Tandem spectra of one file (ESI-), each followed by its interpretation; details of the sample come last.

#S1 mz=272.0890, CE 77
{"peaks": [[143.0465,100,"C5H7N2O3-"],[128.0355,51,"C5H6NO3-"],[99.0567,27,"C4H7N2O-"],[58.0299,13,"C2H4NO-"],[74.0250,9,"C2H4NO2-"],[210.0880,8,"C9H12N3O3- (CH2O3 lost)"],[190.8705,7]]}
ID: Composition C10H14N3O6-; not identified further. Likely class: Carboxylic acids and derivatives. Confidence 0.99. Observed at 678 s.

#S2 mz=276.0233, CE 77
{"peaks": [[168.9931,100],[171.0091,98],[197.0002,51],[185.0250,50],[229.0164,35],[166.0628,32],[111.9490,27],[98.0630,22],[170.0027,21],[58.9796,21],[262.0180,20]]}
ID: No confident match or formula. Observed at 679 s.

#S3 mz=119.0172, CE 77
{"peaks": [[119.0173,100,"C4H7O2S- (precursor)"],[76.9702,69,"CHO2S- (C3H6 lost)"],[60.9753,13,"CHOS- (C3H6O lost)"],[59.9673,10],[101.0066,7,"C4H5OS- (H2O lost)"],[116.8735,5],[47.0414,5],[62.9062,5]]}
ID: Best ion formula, uncertain: C4H7O2S-. Confidence 0.51. Observed at 675 s.

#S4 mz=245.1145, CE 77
{"peaks": [[116.0721,100,"C5H10NO2-"],[201.1244,97,"C9H17N2O3- (CO2 lost)"],[157.1349,73,"C8H17N2O- (C2O4 lost)"],[128.0354,49,"C5H6NO3-"],[245.1141,47,"C10H17N2O5- (precursor)"],[115.0883,37,"C5H11N2O-"],[65.0477,22]]}
ID: Composition C10H17N2O5-; not identified further. Confidence 1.00. Observed at 674 s.

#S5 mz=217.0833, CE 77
{"peaks": [[59.0140,100,"C2H3O2-"],[128.0354,55,"C5H6NO3- (C3H7NO2 lost)"],[88.0405,53,"C3H6NO2-"],[174.9936,33]]}
ID: Composition C8H13N2O5-; not identified further. Confidence 1.00. Observed at 688 s.

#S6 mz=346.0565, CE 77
{"peaks": [[78.9592,100,"O3P-"],[96.9697,19,"H2O4P-"],[134.0475,12,"C5H4N5-"],[346.0568,6,"C10H13N5O7P- (precursor)"],[150.9811,3]]}
ID: C10H14N5O7P, seen as [M-H]-. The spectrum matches adenosine 5'-monophosphate, Nc1ncnc2c1ncn2C1OC(COP(=O)(O)O)C(O)C1O (MSI level 2). The isomer 3'-AMP (Nc1ncnc2c1ncn2C1OC(CO)C(OP(=O)(O)O)C1O) fits about as well. Observed at 683 s.

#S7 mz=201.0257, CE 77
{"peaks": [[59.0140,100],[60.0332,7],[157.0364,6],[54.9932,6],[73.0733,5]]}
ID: Unassigned. Observed at 677 s.

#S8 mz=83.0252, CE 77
{"peaks": [[83.0252,100,"C3H3N2O- (precursor)"],[41.0146,40],[40.0067,8],[68.0016,7,"C2N2O-•"]]}
ID: Ion C3H3N2O-, likely [M-H]- of C3H4N2O; structure open. Confidence 0.99. Observed at 681 s.
Possible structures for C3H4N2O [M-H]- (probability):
N-cyanoacetamide, CC(=O)NC#N: 0.43
something else: 0.57

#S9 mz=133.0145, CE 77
{"peaks": [[115.0040,100,"C4H3O4- (H2O lost)"],[71.0141,53,"C3H3O2- (CH2O3 lost)"],[133.0151,42,"C4H5O5- (precursor)"],[72.9937,12,"C2HO3- (C2H4O2 lost)"],[43.0190,11,"C2H3O- (C2H2O4 lost)"],[98.9652,8]]}
ID: Composition C4H5O5-; not identified further. Confidence 1.00. Observed at 686 s.

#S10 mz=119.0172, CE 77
{"peaks": [[119.0172,100,"C4H7O2S- (precursor)"],[76.9702,58,"CHO2S- (C3H6 lost)"],[60.9752,12,"CHOS- (C3H6O lost)"],[101.0064,11,"C4H5OS- (H2O lost)"],[59.9676,9],[94.9047,5]]}
ID: Best ion formula, uncertain: C4H7O2S-. Likely class: Sulfonyls. Confidence 0.51. Observed at 671 s.

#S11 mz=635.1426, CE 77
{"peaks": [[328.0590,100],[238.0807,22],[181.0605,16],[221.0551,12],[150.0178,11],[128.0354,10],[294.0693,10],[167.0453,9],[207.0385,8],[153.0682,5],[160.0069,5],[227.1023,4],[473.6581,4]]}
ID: Not annotated. Observed at 674 s.

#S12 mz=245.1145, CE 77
{"peaks": [[116.0720,100,"C5H10NO2-"],[201.1245,84,"C9H17N2O3- (CO2 lost)"],[245.1149,75,"C10H17N2O5- (precursor)"],[128.0360,53,"C5H6NO3-"],[115.0882,43,"C5H11N2O- (piece *NC(=O)C(N)C(C)C)"],[157.1350,42,"C8H17N2O- (C2O4 lost)"],[102.0564,32,"C4H8NO2-"],[227.1044,31,"C10H15N2O4- (H2O lost)"],[183.1136,17,"C9H15N2O2- (CH2O3 lost)"],[129.1037,16],[142.0126,14],[57.0710,13],[62.9808,13]]}
ID: Level 2: Val-Glu | C10H18N2O5 | [M-H]- | O=C(NC(CCC(=O)O)C(=O)O)C(N)C(C)C. Observed at 678 s.

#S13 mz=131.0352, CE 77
{"peaks": [[87.0452,100,"C4H7O2- (CO2 lost)"],[131.0355,44,"C5H7O4- (precursor)"],[113.0244,11,"C5H5O3- (H2O lost)"],[62.0485,11]]}
ID: Composition C5H7O4-; not identified further. Confidence 1.00. Observed at 686 s.

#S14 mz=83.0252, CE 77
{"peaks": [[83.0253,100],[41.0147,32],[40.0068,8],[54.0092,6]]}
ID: Composition C3H3N2O-; not identified further. Confidence 1.00. Observed at 685 s.
Possible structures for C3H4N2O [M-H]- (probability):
Cyanoacetamide, N#CCC(N)=O: 0.34
1,3-Dihydroimidazol-2-one, O=c1[nH]cc[nH]1: 0.07
2-aminoacetyl cyanide, N#CC(=O)CN: 0.06
something else: 0.53

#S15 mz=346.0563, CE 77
{"peaks": [[78.9592,100,"O3P-"],[96.9697,19,"H2O4P-"],[134.0474,10,"C5H4N5-"],[346.0568,6,"C10H13N5O7P- (precursor)"]]}
ID: Putatively adenosine 5'-monophosphate (C10H14N5O7P, [M-H]-): Nc1ncnc2c1ncn2C1OC(COP(=O)(O)O)C(O)C1O Could also be 3'-AMP (Nc1ncnc2c1ncn2C1OC(CO)C(OP(=O)(O)O)C1O). Observed at 680 s.

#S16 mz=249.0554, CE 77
{"peaks": [[128.0355,100,"C5H6NO3- (piece *C(=O)CCC(N)C(=O)O)"],[171.0777,38,"C7H11N2O3- (CH2O2S lost)"],[86.0251,18,"C3H4NO2-"],[127.0869,17,"C6H11N2O-"],[151.0083,8],[52.9959,8]]}
ID: gamma-Glutamylcysteine, NC(CCC(=O)NC(CS)C(=O)O)C(=O)O; C8H14N2O5S, [M-H]-. No standard was run. Likely class: Carboxylic acids and derivatives. Confidence 0.91. Observed at 664 s.
Possible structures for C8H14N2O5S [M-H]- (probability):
gamma-Glutamylcysteine, NC(CCC(=O)NC(CS)C(=O)O)C(=O)O: 0.91
something else: 0.09

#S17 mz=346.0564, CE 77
{"peaks": [[78.9592,100,"O3P-"],[96.9697,20,"H2O4P-"],[134.0474,10,"C5H4N5-"],[346.0569,6,"C10H13N5O7P- (precursor)"],[150.9797,3,"C3H4O5P-"],[211.0013,2,"C5H8O7P-"]]}
ID: Level 2: adenosine 5'-monophosphate | C10H14N5O7P | [M-H]- | c1nc2c(N)ncnc2n1C1OC(COP(=O)(O)O)C(O)C1O Could also be 3'-AMP (Nc1ncnc2c1ncn2C1OC(CO)C(OP(=O)(O)O)C1O). Observed at 674 s.

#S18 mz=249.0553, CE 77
{"peaks": [[128.0356,100,"C5H6NO3- (piece *C(=O)CCC(N)C(=O)O)"],[171.0784,72,"C7H11N2O3- (CH2O2S lost)"],[127.0872,29,"C6H11N2O-"],[201.1079,20]]}
ID: gamma-Glutamylcysteine, NC(CCC(=O)NC(CS)C(=O)O)C(=O)O; C8H14N2O5S, [M-H]-. No standard was run. Likely class: Carboxylic acids and derivatives. Confidence 0.90. Observed at 667 s.
Possible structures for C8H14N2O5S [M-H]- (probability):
gamma-Glutamylcysteine, NC(CCC(=O)NC(CS)C(=O)O)C(=O)O: 0.90
something else: 0.10

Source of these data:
Organism or sample type: Escherichia coli
Acquired on: Thermo Orbitrap Exploris 240
Strain: clinical isolate
Treatment: untreated growth control
Time: 4 h
Material: bacterial cell pellet
Data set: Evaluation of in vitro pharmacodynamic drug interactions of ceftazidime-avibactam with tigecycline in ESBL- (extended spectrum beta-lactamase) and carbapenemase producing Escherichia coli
